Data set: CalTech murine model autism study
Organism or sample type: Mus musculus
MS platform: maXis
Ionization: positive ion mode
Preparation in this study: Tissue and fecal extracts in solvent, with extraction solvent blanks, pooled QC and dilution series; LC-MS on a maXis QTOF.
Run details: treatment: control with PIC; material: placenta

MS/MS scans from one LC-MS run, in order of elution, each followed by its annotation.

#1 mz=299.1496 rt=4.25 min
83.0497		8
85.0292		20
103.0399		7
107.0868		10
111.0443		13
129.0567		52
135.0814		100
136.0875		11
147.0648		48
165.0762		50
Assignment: Ion C15H23O6+, likely [M+H]+ of C15H22O6; structure open.
Ranked candidates for C15H22O6 [M+H]+: Cc1ccc(C2OCC(O)C(C(O)C(O)CO)O2)cc1C 0.08; Cc1ccc(C2OC(CO)C(O)C(C(O)CO)O2)cc1C 0.08; Cc1ccc(C2OCC(O)C(C(O)C(O)CO)O2)c(C)c1 0.06; other 0.78
Annotated peaks: 83.0497: C5H7O+; 85.0292: C4H5O2+; 103.0399: C4H7O3+; 107.0868: C8H11+; 111.0443: C6H7O2+; 135.0814: C9H11O+; 147.0648: C6H11O4+; 165.0762: C6H13O5+

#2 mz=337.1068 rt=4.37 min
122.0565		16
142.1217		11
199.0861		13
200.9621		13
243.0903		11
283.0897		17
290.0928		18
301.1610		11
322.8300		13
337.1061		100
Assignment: No annotation.

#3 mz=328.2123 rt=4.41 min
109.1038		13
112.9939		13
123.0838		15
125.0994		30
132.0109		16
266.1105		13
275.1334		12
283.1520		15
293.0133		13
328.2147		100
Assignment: No annotation.

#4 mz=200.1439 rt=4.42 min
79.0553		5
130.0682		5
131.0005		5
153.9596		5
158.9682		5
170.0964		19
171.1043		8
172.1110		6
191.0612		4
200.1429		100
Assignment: Composition C14H18N+; not identified further.
Ranked candidates for C14H17N [M+H]+: 2,4-dimethyl-8-propylquinoline, CCCc1cccc2c(C)cc(C)nc12 0.17; 8-ethyl-2,3,4-trimethylquinoline, CCc1cccc2c(C)c(C)c(C)nc12 0.07; other 0.76
Annotated peaks: 79.0553: C6H7+; 170.0964: C12H12N+; 171.1043: C12H13N+•; 200.1429: C14H18N+ precursor

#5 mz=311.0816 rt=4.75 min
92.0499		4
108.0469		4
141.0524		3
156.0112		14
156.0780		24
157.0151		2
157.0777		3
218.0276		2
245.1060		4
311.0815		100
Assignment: Composition C12H15N4O4S+; not identified further. Likely class: Benzene and substituted derivatives.
Annotated peaks: 92.0499: C6H6N+; 156.0112: C6H6NO2S+; 156.0780: C6H10N3O2+; 157.0777: C10H9N2+; 218.0276: C11H8NO2S+; 311.0815: C12H15N4O4S+ precursor

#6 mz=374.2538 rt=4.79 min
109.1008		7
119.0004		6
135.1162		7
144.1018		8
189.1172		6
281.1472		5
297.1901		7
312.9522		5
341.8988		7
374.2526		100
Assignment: acylcarnitine; CAR 12:1;O2; C19H35NO6; [M+H]+.
Annotated peaks: 109.1008: C8H13+; 144.1018: C7H14NO2+; 374.2526: C19H36NO6+ precursor

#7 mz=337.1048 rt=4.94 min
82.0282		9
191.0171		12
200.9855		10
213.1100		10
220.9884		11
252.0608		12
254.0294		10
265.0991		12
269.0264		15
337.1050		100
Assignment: No annotation.

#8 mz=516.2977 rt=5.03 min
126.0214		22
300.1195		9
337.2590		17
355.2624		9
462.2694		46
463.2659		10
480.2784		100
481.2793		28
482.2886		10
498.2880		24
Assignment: Formula C26H45NO7S, ion [M+H]+. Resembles taurohyocholic acid (C12CCC(C(C)CCC(=O)NCCS(=O)(=O)O)C1(C)CCC1C2C(O)C(O)C2CC(O)CCC21C) but not peak for peak; possibly an isomer. Class: Steroids and steroid derivatives.
Annotated peaks: 355.2624: C24H35O2+; 462.2694: C26H40NO4S+; 480.2784: C26H42NO5S+; 498.2880: C26H44NO6S+

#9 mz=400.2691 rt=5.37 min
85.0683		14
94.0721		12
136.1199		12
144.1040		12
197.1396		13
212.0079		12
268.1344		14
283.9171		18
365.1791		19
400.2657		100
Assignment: [M+H]+ of CAR 14:2;O2, C21H37NO6 (rule-based lipid annotation).

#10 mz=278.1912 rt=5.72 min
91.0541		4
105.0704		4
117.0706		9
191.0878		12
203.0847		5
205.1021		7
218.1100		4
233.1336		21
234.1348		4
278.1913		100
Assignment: Composition C20H24N+; not identified further. Likely class: Dibenzocycloheptenes.
Annotated peaks: 91.0541: C7H7+; 105.0704: C8H9+; 117.0706: C9H9+; 205.1021: C16H13+; 218.1100: C17H14+•; 233.1336: C18H17+; 278.1913: C20H24N+ precursor

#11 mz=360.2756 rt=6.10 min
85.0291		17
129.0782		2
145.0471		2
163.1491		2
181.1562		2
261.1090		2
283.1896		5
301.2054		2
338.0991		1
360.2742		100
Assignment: Lipid: CAR 12:0;O (C19H37NO5, [M+H]+).
Annotated peaks: 85.0291: C4H5O2+; 163.1491: C12H19+; 360.2742: C19H38NO5+ precursor

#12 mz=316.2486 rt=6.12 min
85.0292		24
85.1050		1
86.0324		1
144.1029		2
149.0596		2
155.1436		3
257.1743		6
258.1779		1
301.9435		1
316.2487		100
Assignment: Level 3: CAR 10:0 | C17H33NO4 | [M+H]+.
Annotated peaks: 85.0292: C4H5O2+; 144.1029: C7H14NO2+; 149.0596: C9H9O2+; 155.1436: C10H19O+; 257.1743: C14H25O4+; 316.2487: C17H34NO4+ precursor
